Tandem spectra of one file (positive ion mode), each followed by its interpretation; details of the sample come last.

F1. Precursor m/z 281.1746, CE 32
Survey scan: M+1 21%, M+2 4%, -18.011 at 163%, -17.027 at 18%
(81.0701,140) (C6H9+)
(93.0700,132) (C7H9+)
(95.0862,121) (C7H11+)
(105.0704,265) (C8H9+)
(107.0861,199) (C8H11+)
(111.0809,161) (C7H11O+)
(121.0655,158) (C8H9O+)
(135.0813,160) (C9H11O+)
(143.0862,171) (C11H11+)
(145.1014,416) (C11H13+)
(147.0812,177) (C10H11O+)
(151.0766,141)
(157.1029,135)
(159.1185,174)
(163.0772,131)
(183.1182,179)
(185.1326,478) (C14H17+ (C2H8O4 lost))
(187.1121,243) (C13H15O+ (C3H10O3 lost))
(199.1480,170) (C15H19+ (CH6O4 lost))
(203.1448,161)
(205.1222,289) (C13H17O2+ (C3H8O2 lost))
(209.1329,123) (C16H17+ (H8O4 lost))
(227.1435,383) (C16H19O+ (3 H2O lost))
(235.1692,168) (C15H23O2+ (CH2O2 lost))
(245.1538,999) (C16H21O2+ (2 H2O lost))
(263.1639,816) (C16H23O3+ (H2O lost))
(265.0221,131)
(267.0005,192)
Annotation?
Ion formula C16H25O4+; adduct and structure open. (p = 1.00). RT = 6.9 min

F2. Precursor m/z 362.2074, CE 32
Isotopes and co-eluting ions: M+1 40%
(84.0443,23)
(86.0964,186) (C5H12N+)
(120.0809,999) (C8H10N+)
(130.0500,217) (C5H8NO3+)
(233.1657,22)
(243.1340,176) (C11H19N2O4+)
(249.1234,885) (C13H17N2O3+)
(362.2074,268) (precursor)
Which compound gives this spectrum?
Tentative composition C19H28N3O4+. (p = 0.66). RT = 6.8 min

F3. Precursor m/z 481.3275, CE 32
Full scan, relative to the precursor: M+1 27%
(84.0809,33) (C5H10N+)
(86.0964,17) (C5H12N+)
(110.0714,7)
(130.0860,8)
(204.1367,7)
(222.1487,19) (C13H20NO2+)
(306.2068,19) (C18H28NO3+)
(334.2365,25)
(352.2485,55) (C20H34NO4+)
(418.2953,31) (C25H40NO4+ (CH5NO2 lost))
(436.3058,345) (C25H42NO5+ (CH3NO lost))
(436.4104,8)
(437.3338,13)
(463.3194,11)
(481.3274,999) (precursor)
Identity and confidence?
Tentative composition C26H45N2O6+. (p = 0.83). RT = 6.7 min

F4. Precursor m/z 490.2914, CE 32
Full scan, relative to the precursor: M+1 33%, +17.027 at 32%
(81.0700,76) (C6H9+)
(83.0602,34)
(84.0446,116) (C4H6NO+)
(84.0811,51) (C5H10N+)
(86.0963,119) (C5H12N+)
(87.0550,21)
(88.0390,30)
(95.0603,139) (C5H7N2+)
(99.0804,22)
(101.0709,36)
(107.0731,23)
(110.0714,250) (C5H8N3+)
(129.1031,56) (C6H13N2O+)
(201.1240,87) (C9H17N2O3+)
(202.1312,22)
(214.1356,32)
(218.1542,26)
(236.1646,140) (C14H22NO2+)
(248.1637,33)
(330.2177,697) (C19H28N3O2+)
(428.2926,33)
(446.3014,999) (C25H40N3O4+ (CO2 lost))
(490.2914,624) (precursor)
Best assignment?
Ion formula C26H40N3O6+; adduct and structure open. Possibly formed in the source. (p = 0.94). RT = 6.8 min

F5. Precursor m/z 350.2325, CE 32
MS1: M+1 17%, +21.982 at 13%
(65.0216,13)
(70.0657,16) (C4H8N+)
(81.0696,16) (C6H9+)
(84.0444,23) (C4H6NO+)
(84.0808,21) (C5H10N+)
(107.0499,14) (C7H7O+)
(110.0718,17)
(112.1127,40) (C7H14N+)
(119.0497,14) (C8H7O+)
(131.0865,18) (C10H11+)
(148.1126,73) (C10H14N+)
(157.1031,21)
(161.0986,23)
(166.1232,30) (C10H16NO+)
(175.1120,15) (C12H15O+)
(185.0981,56)
(203.1075,27) (C13H15O2+)
(218.8684,19)
(314.2139,50)
(315.1955,31) (C20H27O3+ (H2O + NH3 lost))
(332.2226,258) (C20H30NO3+ (H2O lost))
(333.2087,29)
(350.2349,999) (precursor)
What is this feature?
Ion formula C20H32NO4+; adduct and structure open. (p = 0.99). RT = 6.6 min

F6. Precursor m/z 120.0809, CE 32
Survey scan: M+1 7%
(55.9349,10)
(58.9428,9)
(60.0458,7)
(74.0602,25)
(74.9375,10)
(78.9968,15)
(84.9599,39)
(88.9524,40)
(91.0543,20) (C7H7+ (CH3N lost))
(91.9398,12)
(93.0128,12)
(93.0701,71) (C7H9+ (HCN lost))
(97.0078,12)
(103.0543,208) (C8H7+ (NH3 lost))
(104.9485,62)
(106.9641,38)
(111.0236,33)
(120.0809,999) (precursor)
Identity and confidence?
Ion formula C8H10N+; adduct and structure open. Likely class: Organonitrogen compounds. Possibly formed in the source. (p = 1.00). RT = 6.8 min

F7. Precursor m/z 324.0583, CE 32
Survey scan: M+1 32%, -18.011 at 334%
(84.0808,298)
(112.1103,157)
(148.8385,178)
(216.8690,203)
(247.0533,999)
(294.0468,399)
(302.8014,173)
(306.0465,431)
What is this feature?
No confident match or formula. RT = 6.7 min

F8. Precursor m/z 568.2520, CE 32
(70.0653,983) (C4H8N+)
(72.0807,29)
(84.0443,91) (C4H6NO+)
(84.0806,47) (C5H10N+)
(86.0964,41) (C5H12N+)
(110.0715,566) (C5H8N3+)
(120.0810,274) (C8H10N+)
(129.1028,56) (C6H13N2O+)
(136.0749,29)
(138.0665,29)
(162.1026,54) (C9H12N3+)
(166.0613,155) (C7H8N3O2+)
(186.0919,28)
(195.0871,43)
(207.1242,350) (C10H15N4O+)
(213.0983,459) (C8H13N4O3+)
(217.1084,33)
(223.0821,198)
(231.1137,94) (C13H15N2O2+)
(235.1185,308)
(263.1176,27)
(273.1247,54)
(292.1407,187) (C13H18N5O3+)
(310.1508,376) (C13H20N5O4+)
(356.1606,55) (C19H22N3O4+)
(465.2227,152) (C21H31N5O7+•)
(493.2205,118) (C25H29N6O5+ (C2H5NO2 lost))
(568.2512,999) (precursor)
What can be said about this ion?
C27H34N7O7+; most likely C27H33N7O7 as [M+H]+. No structure assigned. (p = 0.97). RT = 6.6 min.
Structure candidates for C27H33N7O7 [M+H]+, most likely first: O=C(O)CNC(=O)C(Cc1cnc[nH]1)NC(=O)C1CCCN1C(=O)C(Cc1ccccc1)NC(=O)C1CCC(=O)N1 (in silico) 0.22 | other 0.78

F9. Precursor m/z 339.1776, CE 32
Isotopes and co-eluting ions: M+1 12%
(277.1420,20) (C14H22NaO4+ (C2H6O2 lost))
(285.1480,20)
(303.1562,47)
(321.1671,318) (C16H26NaO5+ (H2O lost))
(339.1779,999) (precursor)
What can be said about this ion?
Ion formula C16H28NaO6+; adduct and structure open. (p = 0.95). RT = 6.9 min.
Structure candidates for C16H28O6 [M+Na]+, most likely first: CC(O)CCCC(O)C=CC1C(O)CC(O)C1CCC(=O)O 0.20 | 2,3,4,5-tetranor-thromboxane B1, CCCCCC(O)C=CC1OC(O)CC(O)C1CCC(=O)O 0.09 | other 0.71

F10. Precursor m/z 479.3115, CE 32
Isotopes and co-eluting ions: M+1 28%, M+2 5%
(72.0811,9)
(84.0810,48) (C5H10N+)
(86.0966,18) (C5H12N+)
(108.0825,8)
(119.8359,12)
(122.0974,7)
(129.1017,45) (C6H13N2O+)
(130.0862,12) (C6H12NO2+)
(147.0763,11) (C5H11N2O3+)
(178.1244,15)
(192.1384,47) (C12H18NO+)
(211.2536,6)
(220.1328,10)
(223.1444,29) (C12H19N2O2+)
(237.1607,62) (C13H21N2O2+)
(304.1922,10)
(332.2222,19) (C20H30NO3+)
(350.2341,45) (C20H32NO4+)
(416.2780,27)
(434.2912,266) (C25H40NO5+ (CH3NO lost))
(435.3188,11)
(461.2988,10)
(479.3120,999) (precursor)
What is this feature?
Ion formula C26H43N2O6+; adduct and structure open. Likely class: Carboxylic acids and derivatives. (p = 0.97). RT = 6.5 min

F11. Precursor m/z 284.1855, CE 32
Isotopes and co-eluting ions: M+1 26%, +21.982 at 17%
(60.0445,37)
(60.0809,75) (C3H10N+)
(81.0696,49) (C6H9+)
(85.0285,999) (C4H5O2+)
(95.0857,166) (C7H11+)
(110.0707,40)
(123.0805,117) (C8H11O+)
(141.0910,25)
(144.1022,34)
(225.1120,232) (C12H17O4+ (C3H9N lost))
(284.1851,803) (precursor)
What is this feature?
Level 3: CAR 8:2 | C15H25NO4 | [M+H]+. RT = 6.9 min

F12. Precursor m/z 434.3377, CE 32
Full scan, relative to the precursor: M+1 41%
(58.0659,28) (C3H8N+)
(70.0654,27) (C4H8N+)
(72.0809,45) (C4H10N+)
(84.0438,33) (C4H6NO+)
(84.0809,127) (C5H10N+)
(86.0975,38) (C5H12N+)
(110.0719,75) (C5H8N3+)
(112.1124,493) (C7H14N+)
(129.1039,51)
(129.1387,381) (C7H17N2+)
(148.1126,40) (C10H14N+)
(162.1298,94)
(306.2064,343) (C18H28NO3+)
(360.2531,241) (C22H34NO3+ (C3H10N2 lost))
(434.3408,999) (precursor)
Best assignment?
Tentative composition C25H44N3O3+. (p = 0.70). RT = 6.6 min

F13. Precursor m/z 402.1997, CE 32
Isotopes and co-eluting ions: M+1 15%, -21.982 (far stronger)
(84.0436,8)
(84.0802,10)
(108.0786,13) (C5H11NNa+)
(110.0711,18) (C5H8N3+)
(120.0806,10)
(124.0377,13) (C4H7NNaO2+)
(142.0476,273) (C4H9NNaO3+)
(142.0729,9)
(154.0834,8)
(188.0672,31) (C6H10N3O4+)
(198.0529,304) (C10H9NNaO2+)
(219.2728,7)
(248.7180,6)
(266.1127,12)
(283.1425,75) (C15H20N2NaO2+)
(289.1168,10)
(301.1524,179) (C15H22N2NaO3+)
(340.1993,71) (C18H27N3NaO2+ (CH2O3 lost))
(358.1736,18) (C17H25N3NaO4+ (C2H4O lost))
(384.1874,46)
(395.8716,12)
(402.1997,999) (precursor)
What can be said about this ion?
C19H29N3NaO5+; most likely C19H29N3O5 as [M+Na]+. No structure assigned. (p = 0.99). RT = 6.8 min.
Structure candidates for C19H29N3O5 [M+Na]+, most likely first: Leu-Phe-Thr, CC(C)CC(N)C(=O)NC(Cc1ccccc1)C(=O)NC(C(=O)O)C(C)O 0.07 | Ile-Phe-Thr, CCC(C)C(N)C(=O)NC(Cc1ccccc1)C(=O)NC(C(=O)O)C(C)O 0.04 | other 0.89

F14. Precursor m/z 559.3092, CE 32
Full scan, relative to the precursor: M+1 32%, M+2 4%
(55.0547,25)
(72.0809,579) (C4H10N+)
(84.0445,59) (C4H6NO+)
(84.0806,44) (C5H10N+)
(86.0962,31)
(87.0554,30)
(102.0552,44) (C4H8NO2+)
(110.0714,87) (C5H8N3+)
(118.0860,31)
(127.0869,125) (C6H11N2O+)
(129.1026,42) (C6H13N2O+)
(130.0500,31)
(141.1023,136) (C7H13N2O+)
(169.0973,155) (C8H13N2O2+)
(183.1130,89) (C9H15N2O2+)
(186.1239,999) (C8H16N3O2+)
(201.1236,188) (C9H17N2O3+)
(214.1187,837) (C9H16N3O3+)
(229.1185,545) (C10H17N2O4+)
(247.1281,60)
(254.1505,38)
(285.1928,31)
(295.1793,24)
(296.1595,36)
(313.1871,417)
(328.1848,30)
(346.1968,183) (C15H28N3O6+)
(442.2295,109) (C19H32N5O7+)
What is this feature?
C24H43N6O9+; most likely C24H42N6O9 as [M+H]+. No structure assigned. (p = 1.00). RT = 7.0 min.
Structure candidates for C24H42N6O9 [M+H]+, most likely first: CC(C)C(NC(=O)C(CCC(=O)O)NC(=O)C(NC(=O)C(NC(=O)C(N)CC(N)=O)C(C)C)C(C)C)C(=O)O (in silico) 0.15 | other 0.85

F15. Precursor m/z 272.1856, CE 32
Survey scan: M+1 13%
(60.0811,57) (C3H10N+)
(83.0856,68) (C6H11+)
(85.0285,874) (C4H5O2+)
(111.0810,49) (C7H11O+)
(129.0914,18)
(144.1019,27)
(202.9138,19)
(213.1124,298) (C11H17O4+ (C3H9N lost))
(258.8995,19)
(272.1859,999) (precursor)
Annotation?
CAR 7:1, C14H25NO4, [M+H]+; acylcarnitine by its class-specific fragments. The chain is known only by its carbons and double bonds. RT = 6.6 min

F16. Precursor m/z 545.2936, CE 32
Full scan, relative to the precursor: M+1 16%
(72.0809,526) (C4H10N+)
(84.0444,40) (C4H6NO+)
(84.0807,28)
(86.0960,21)
(87.0556,32)
(88.0394,34)
(110.0715,67) (C5H8N3+)
(118.0863,70) (C5H12NO2+)
(127.0869,125) (C6H11N2O+)
(141.1024,164) (C7H13N2O+)
(169.0972,205) (C8H13N2O2+)
(186.1239,999) (C8H16N3O2+)
(187.1076,113) (C8H15N2O3+)
(214.1188,769) (C9H16N3O3+)
(215.1028,242) (C9H15N2O4+)
(233.1139,110)
(254.1485,41)
(268.1684,23)
(285.1921,21)
(295.1769,21)
(296.1609,36)
(313.1872,327) (C14H25N4O4+)
(314.1693,23)
(332.1817,167) (C14H26N3O6+)
(428.2145,64) (C18H30N5O7+)
(441.2355,22)
(545.2963,25) (precursor)
Best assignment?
C23H41N6O9+; most likely C23H40N6O9 as [M+H]+. No structure assigned. (p = 0.98). RT = 7.0 min.
Structure candidates for C23H40N6O9 [M+H]+, most likely first: CC(C)C(NC(=O)C(CC(=O)O)NC(=O)C(NC(=O)C(NC(=O)C(N)CC(N)=O)C(C)C)C(C)C)C(=O)O (in silico) 0.21 | other 0.79

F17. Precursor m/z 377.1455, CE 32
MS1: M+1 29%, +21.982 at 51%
(57.0338,35) (C3H5O+)
(69.0335,43) (C4H5O+)
(71.0491,18) (C4H7O+)
(81.0334,17) (C5H5O+)
(99.0441,38) (C5H7O2+)
(172.0869,74) (C10H10N3+)
(200.0830,33)
(216.0779,46) (C11H10N3O2+)
(243.0879,672) (C12H11N4O2+ (piece *n1c2nc(=O)[nH]c(=O)c-2nc2cc(C)c(C)cc21))
(359.1339,43)
(377.1455,999) (precursor)
Best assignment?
[M+H]+ of Riboflavin (C17H20N4O6); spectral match. Cc1cc2nc3c(=O)[nH]c(=O)nc-3n(CC(O)C(O)C(O)CO)c2cc1C Isomers are not excluded. RT = 6.9 min

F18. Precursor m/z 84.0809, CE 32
(53.0028,12)
(55.0548,31) (C4H7+ (CH3N lost))
(56.0498,345) (C3H6N+ (C2H4 lost))
(56.9651,83)
(57.0700,11)
(67.0543,17) (C5H7+ (NH3 lost))
(69.0576,9)
(71.9520,246)
(84.0809,999) (precursor)
What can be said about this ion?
Ion formula C5H10N+; adduct and structure open. (p = 1.00). RT = 6.7 min.
Structure candidates, most likely first: Prolinol, OCC1CCCN1 as [M+H-H2O]+ 0.09 | piperidin-3-ol, OC1CCCNC1 as [M+H-H2O]+ 0.09 | Tetrahydropyridine, C1=CNCCC1 as [M+H]+ 0.05 | other 0.77

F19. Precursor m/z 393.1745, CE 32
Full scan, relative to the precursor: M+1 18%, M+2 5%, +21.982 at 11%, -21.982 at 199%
(123.0534,40) (C4H8N2NaO+)
(149.0238,19)
(234.0860,63) (C9H13N3NaO3+)
(235.0671,39) (C6H11N4O6+)
(262.0798,113) (C10H13N3NaO4+)
(263.0643,54) (C10H12N2NaO5+)
(280.0194,20)
(280.0905,807) (C10H15N3NaO5+)
(393.1747,999) (precursor)
What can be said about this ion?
C16H26N4NaO6+; most likely C16H26N4O6 as [M+Na]+. No structure assigned. (p = 0.98). RT = 6.6 min.
Structure candidates for C16H26N4O6 [M+Na]+, most likely first: CCC(C)C(NC(=O)C(CCC(N)=O)NC(=O)C1CCC(=O)N1)C(=O)O (in silico) 0.07 | CC(C)CC(NC(=O)C(CCC(N)=O)NC(=O)C1CCC(=O)N1)C(=O)O (in silico) 0.03 | other 0.90

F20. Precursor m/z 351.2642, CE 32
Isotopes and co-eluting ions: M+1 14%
(70.0653,9)
(71.0854,11)
(72.0809,161) (C4H10N+)
(99.0804,17) (C6H11O+)
(110.0718,10)
(121.0641,9)
(136.0759,12)
(147.0803,10)
(148.0760,67) (C9H10NO+)
(148.1116,12)
(160.0754,13) (C10H10NO+)
(162.1274,45) (C11H16N+)
(164.1082,9)
(166.0869,17) (C9H12NO2+)
(220.1333,26) (C13H18NO2+)
(220.1747,8)
(235.1693,17) (C15H23O2+)
(244.1706,33)
(262.1163,9)
(262.1794,215)
(263.1636,90) (C16H23O3+ (C4H12N2 lost))
(274.2164,9)
(280.1909,296) (C16H26NO3+ (C4H9N lost))
(316.2272,19) (C20H30NO2+ (H2O + NH3 lost))
(333.2508,14)
(334.2379,311) (C20H32NO3+ (NH3 lost))
(336.9282,10)
(351.2646,999) (precursor)
Which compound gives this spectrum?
Ion formula C20H35N2O3+; adduct and structure open. (p = 0.95). RT = 6.6 min

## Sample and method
Sample origin: Homo sapiens
Instrument: Thermo Q Exactive HF-X Orbitrap
This injection: birth outcome: Live birth; clinical group: low semen quality; material: seminal plasma; seminal quality: LSQ; chromatography: Reversed phase; Acquity UPLC HSS T3 C18 (100 x 2.1mm, 1.8um)
Dataset: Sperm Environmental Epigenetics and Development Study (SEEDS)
